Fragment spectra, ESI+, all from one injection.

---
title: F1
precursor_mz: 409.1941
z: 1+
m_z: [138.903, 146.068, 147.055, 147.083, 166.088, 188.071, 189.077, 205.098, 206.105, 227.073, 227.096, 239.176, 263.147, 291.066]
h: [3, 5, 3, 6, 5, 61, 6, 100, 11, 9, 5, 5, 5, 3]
label: [null, null, null, null, "C9H12NO2+", "C11H10NO2+", null, "C11H13N2O2+", null, "C14H11O3+", null, null, "C19H19O+", null]
Ion formula C22H25N4O4+; adduct and structure open. Estimated probability 0.99. Observed at 0.9 min.

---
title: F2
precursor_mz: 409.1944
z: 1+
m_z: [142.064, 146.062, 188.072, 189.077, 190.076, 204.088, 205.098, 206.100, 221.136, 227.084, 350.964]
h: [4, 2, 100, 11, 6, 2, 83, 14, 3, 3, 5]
label: [null, null, "C11H10NO2+", null, null, null, "C11H13N2O2+", null, null, null, null]
Ion formula C22H25N4O4+; adduct and structure open. Estimated probability 0.99. Observed at 0.9 min.

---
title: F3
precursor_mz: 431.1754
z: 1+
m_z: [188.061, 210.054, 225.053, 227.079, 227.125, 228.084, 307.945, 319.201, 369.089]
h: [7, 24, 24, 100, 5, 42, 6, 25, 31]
label: [null, null, "C12H10NaO3+", null, null, null, null, null, null]
Ion formula C22H24N4NaO4+; adduct and structure open. Estimated probability 0.98. Observed at 1.0 min.

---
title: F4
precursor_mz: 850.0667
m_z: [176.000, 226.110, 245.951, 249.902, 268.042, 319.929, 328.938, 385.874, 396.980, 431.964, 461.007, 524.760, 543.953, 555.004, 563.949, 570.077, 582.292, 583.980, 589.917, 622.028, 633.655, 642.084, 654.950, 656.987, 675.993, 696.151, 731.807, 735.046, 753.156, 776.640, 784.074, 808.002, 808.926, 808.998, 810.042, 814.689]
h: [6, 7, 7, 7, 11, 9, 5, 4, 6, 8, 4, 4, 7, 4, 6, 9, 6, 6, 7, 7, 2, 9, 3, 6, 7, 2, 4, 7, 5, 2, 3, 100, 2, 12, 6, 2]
No confident match or formula. Observed at 1.9 min.

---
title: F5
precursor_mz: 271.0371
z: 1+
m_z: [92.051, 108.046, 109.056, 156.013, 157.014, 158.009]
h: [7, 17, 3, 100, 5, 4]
label: ["C6H6N+", "C6H6NO+", null, "C6H6NO2S+", null, "C6H8NS2+"]
sulfamethizole, Cc1nnc(NS(=O)(=O)c2ccc(N)cc2)s1; C9H10N4O2S2, [M+H]+. No standard was run. Class: Benzene and substituted derivatives. Estimated probability 0.94. Observed at 2.3 min.
Chance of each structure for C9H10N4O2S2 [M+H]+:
- 0.94 sulfamethizole, Cc1nnc(NS(=O)(=O)c2ccc(N)cc2)s1
- 0.06 none of these

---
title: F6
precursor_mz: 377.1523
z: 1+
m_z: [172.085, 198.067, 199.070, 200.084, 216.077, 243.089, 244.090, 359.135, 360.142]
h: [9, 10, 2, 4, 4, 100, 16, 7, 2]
label: [null, "C11H8N3O+", null, null, "C11H10N3O2+", null, null, "C17H19N4O5+ (loss of H2O)", null]
Riboflavin, Cc1cc2nc3c(=O)[nH]c(=O)nc-3n(CC(O)C(O)C(O)CO)c2cc1C; C17H20N4O6, [M+H]+. No standard was run. Estimated probability 0.95. Observed at 2.5 min.
Chance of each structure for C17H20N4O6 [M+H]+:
- 0.95 Riboflavin, Cc1cc2nc3c(=O)[nH]c(=O)nc-3n(CC(O)C(O)C(O)CO)c2cc1C
- 0.05 none of these

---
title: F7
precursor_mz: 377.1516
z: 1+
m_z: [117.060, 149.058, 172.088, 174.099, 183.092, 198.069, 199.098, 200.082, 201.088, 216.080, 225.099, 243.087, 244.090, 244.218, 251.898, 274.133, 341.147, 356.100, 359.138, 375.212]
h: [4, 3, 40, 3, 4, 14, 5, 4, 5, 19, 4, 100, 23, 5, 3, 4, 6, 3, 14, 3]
label: [null, null, "C10H10N3+", null, null, null, null, null, "C8H13N2O4+", "C16H10N+", null, null, null, null, null, null, null, null, "C17H19N4O5+ (loss of H2O)", null]
Riboflavin, Cc1cc2nc3c(=O)[nH]c(=O)nc-3n(CC(O)C(O)C(O)CO)c2cc1C; C17H20N4O6, [M+H]+. No standard was run. Class: Pteridines and derivatives. Estimated probability 0.93. Observed at 2.5 min.
Chance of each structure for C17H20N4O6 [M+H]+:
- 0.93 Riboflavin, Cc1cc2nc3c(=O)[nH]c(=O)nc-3n(CC(O)C(O)C(O)CO)c2cc1C
- 0.07 none of these

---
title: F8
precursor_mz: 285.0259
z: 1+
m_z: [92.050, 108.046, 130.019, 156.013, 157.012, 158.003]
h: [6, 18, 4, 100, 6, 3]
label: ["C6H6N+", "C6H6NO+", null, "C6H6NO2S+", null, null]
Sulfachloropyridazine, Nc1ccc(S(=O)(=O)Nc2ccc(Cl)nn2)cc1; C10H9ClN4O2S, [M+H]+. No standard was run. Estimated probability 0.91. Observed at 2.6 min.
Chance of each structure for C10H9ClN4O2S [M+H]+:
- 0.91 Sulfachloropyridazine, Nc1ccc(S(=O)(=O)Nc2ccc(Cl)nn2)cc1
- 0.04 Sulfaclozine, Nc1ccc(S(=O)(=O)Nc2cncc(Cl)n2)cc1
- 0.05 none of these

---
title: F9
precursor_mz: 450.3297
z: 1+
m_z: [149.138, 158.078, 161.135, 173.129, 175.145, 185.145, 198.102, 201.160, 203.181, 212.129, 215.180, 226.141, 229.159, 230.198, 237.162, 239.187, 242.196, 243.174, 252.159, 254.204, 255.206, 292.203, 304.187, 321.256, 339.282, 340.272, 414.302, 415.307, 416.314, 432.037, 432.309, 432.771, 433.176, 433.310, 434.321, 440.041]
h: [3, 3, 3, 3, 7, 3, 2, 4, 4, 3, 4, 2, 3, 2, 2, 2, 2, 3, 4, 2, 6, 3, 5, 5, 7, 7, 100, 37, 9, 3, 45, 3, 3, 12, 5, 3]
label: [null, null, null, null, null, null, null, null, null, null, null, null, null, null, null, null, null, null, null, null, null, null, null, "C24H33+", null, null, "C26H40NO3+ (loss of 2 H2O)", null, null, null, "C26H42NO4+ (loss of H2O)", null, null, null, null, null]
Glycoursodeoxycholic acid, CC(CCC(=O)NCC(=O)O)C1CCC2C3C(O)CC4CC(O)CCC4(C)C3CCC12C or a close isomer (C26H43NO5, [M+H]+). Estimated probability 0.95. Observed at 4.8 min.

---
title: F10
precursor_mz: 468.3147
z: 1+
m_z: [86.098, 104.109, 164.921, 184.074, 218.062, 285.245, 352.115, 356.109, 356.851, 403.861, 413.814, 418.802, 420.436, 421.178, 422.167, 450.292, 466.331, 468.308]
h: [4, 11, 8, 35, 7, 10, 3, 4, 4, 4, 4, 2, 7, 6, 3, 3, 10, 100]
label: ["C5H12N+", "C5H14NO+", null, "C5H15NO4P+", null, "C17H33O3+", null, null, null, null, null, null, null, null, null, null, null, "C22H47NO7P+ precursor"]
Ion formula C22H47NO7P+; adduct and structure open. Class: Glycerophospholipids. Estimated probability 0.92. Observed at 5.4 min.

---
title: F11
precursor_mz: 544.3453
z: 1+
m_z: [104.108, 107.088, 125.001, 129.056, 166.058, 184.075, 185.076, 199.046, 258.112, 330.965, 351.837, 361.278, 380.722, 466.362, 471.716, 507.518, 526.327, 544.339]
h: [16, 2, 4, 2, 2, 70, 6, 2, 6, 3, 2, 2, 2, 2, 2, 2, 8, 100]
label: ["C5H14NO+", null, "C2H6O4P+", null, null, null, null, null, null, null, null, null, null, null, null, null, "C28H49NO6P+ (loss of H2O)", "C28H51NO7P+ precursor"]
Lipid: LPC 20:4 (C28H50NO7P, [M+H]+). Double-bond position and branching are not determined. Observed at 5.7 min.

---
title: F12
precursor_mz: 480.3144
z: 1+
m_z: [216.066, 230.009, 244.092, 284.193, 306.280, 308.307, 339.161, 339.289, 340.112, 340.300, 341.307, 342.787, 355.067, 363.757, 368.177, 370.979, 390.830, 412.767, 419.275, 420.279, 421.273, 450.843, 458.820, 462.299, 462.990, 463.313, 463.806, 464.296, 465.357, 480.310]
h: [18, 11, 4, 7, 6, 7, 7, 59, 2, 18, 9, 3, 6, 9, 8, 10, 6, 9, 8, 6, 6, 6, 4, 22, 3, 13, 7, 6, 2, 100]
label: [null, null, null, null, "C20H36NO+", null, "C14H28O7P+", "C21H39O3+", null, null, "C21H41O3+", null, null, null, null, null, null, null, null, null, "C21H42O6P+ (loss of C2H5NO)", null, null, "C23H45NO6P+ (loss of H2O)", null, null, null, null, null, "C23H47NO7P+ precursor"]
[M+H]+ of LPE 18:1, C23H46NO7P (rule-based lipid annotation). Observed at 5.9 min.

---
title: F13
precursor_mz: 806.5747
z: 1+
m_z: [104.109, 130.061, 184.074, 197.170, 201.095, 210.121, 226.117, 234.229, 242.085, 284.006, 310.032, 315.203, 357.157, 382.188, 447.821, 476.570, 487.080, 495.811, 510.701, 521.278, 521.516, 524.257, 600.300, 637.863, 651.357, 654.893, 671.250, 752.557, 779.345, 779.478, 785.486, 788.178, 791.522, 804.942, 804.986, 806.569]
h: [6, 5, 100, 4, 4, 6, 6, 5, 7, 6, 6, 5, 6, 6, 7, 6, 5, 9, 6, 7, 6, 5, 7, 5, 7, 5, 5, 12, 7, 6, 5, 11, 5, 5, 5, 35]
label: ["C5H14NO+", null, "C5H15NO4P+", null, null, null, null, null, "C14H12NO3+", null, null, null, null, null, null, null, null, null, null, null, "C38H65+", null, null, null, null, null, null, null, null, null, null, null, null, null, null, "C46H81NO8P+ precursor"]
Fragments are those of a phosphatidylcholine. Mass fits PC 38:6, C46H80NO8P, as [M+H]+. Observed at 6.5 min.

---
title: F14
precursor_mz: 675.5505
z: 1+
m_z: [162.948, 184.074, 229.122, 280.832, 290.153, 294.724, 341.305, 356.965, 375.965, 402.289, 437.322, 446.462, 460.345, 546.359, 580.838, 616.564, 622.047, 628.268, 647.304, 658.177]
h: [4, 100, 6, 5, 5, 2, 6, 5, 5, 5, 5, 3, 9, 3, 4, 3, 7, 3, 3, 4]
label: [null, "C5H15NO4P+", null, null, null, null, "C21H41O3+", null, null, null, null, null, null, null, null, null, null, null, null, null]
Level 3: SM 32:1;O2 | C37H75N2O6P | [M+H]+. Observed at 6.6 min.

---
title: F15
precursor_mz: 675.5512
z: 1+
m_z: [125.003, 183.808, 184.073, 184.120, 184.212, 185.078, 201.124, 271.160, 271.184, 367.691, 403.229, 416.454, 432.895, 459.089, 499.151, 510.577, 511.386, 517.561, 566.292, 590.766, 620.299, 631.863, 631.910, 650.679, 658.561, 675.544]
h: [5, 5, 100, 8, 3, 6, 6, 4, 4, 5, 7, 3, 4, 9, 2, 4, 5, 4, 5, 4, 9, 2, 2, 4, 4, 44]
label: [null, null, "C5H15NO4P+", null, null, null, "C9H17N2O3+", null, null, null, null, null, null, null, null, null, "C25H56N2O6P+", null, null, null, null, null, null, null, null, "C37H76N2O6P+ precursor"]
Lipid: SM 32:1;O2 (C37H75N2O6P, [M+H]+). Observed at 6.6 min.

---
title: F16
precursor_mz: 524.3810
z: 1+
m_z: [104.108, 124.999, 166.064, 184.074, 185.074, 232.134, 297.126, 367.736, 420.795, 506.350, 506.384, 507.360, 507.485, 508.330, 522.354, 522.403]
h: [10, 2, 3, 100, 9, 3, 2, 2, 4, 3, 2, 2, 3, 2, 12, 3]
label: ["C5H14NO+", null, null, "C5H15NO4P+", null, null, null, null, null, null, null, null, null, null, null, null]
Ion formula C26H55NO7P+; adduct and structure open. Class: Glycerophospholipids. Estimated probability 1.00. Observed at 6.7 min.

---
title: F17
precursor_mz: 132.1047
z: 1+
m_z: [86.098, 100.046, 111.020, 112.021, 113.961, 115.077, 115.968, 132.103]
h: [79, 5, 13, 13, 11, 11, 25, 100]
label: ["C5H12N+ (loss of CH2O2)", null, null, null, null, "C6H11O2+ (loss of NH3)", null, "C6H14NO2+ precursor"]
C6H14NO2+; most likely C6H13NO2 as [M+H]+. No structure assigned. Class: Carboxylic acids and derivatives. Estimated probability 0.96. Observed at 6.8 min.
Chance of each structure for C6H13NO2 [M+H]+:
- 0.21 Leucine, CC(C)CC(N)C(=O)O
- 0.12 Isoleucine, CCC(C)C(N)C(=O)O
- 0.67 none of these

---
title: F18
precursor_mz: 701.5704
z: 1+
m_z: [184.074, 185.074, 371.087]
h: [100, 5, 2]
C39H78N2O6P+; most likely C39H77N2O6P as [M+H]+. No structure assigned. Estimated probability 0.97. Observed at 7.1 min.

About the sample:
Source: Homo sapiens
Mass spectrometer: maXis
Preparation in this study: Extraction followed a lab SOP for saliva extraction; LC-MS/MS on a maXis instrument.
Study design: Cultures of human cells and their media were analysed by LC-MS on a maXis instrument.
Material: cell culture
Method: maXis
Project: Human cell cultures
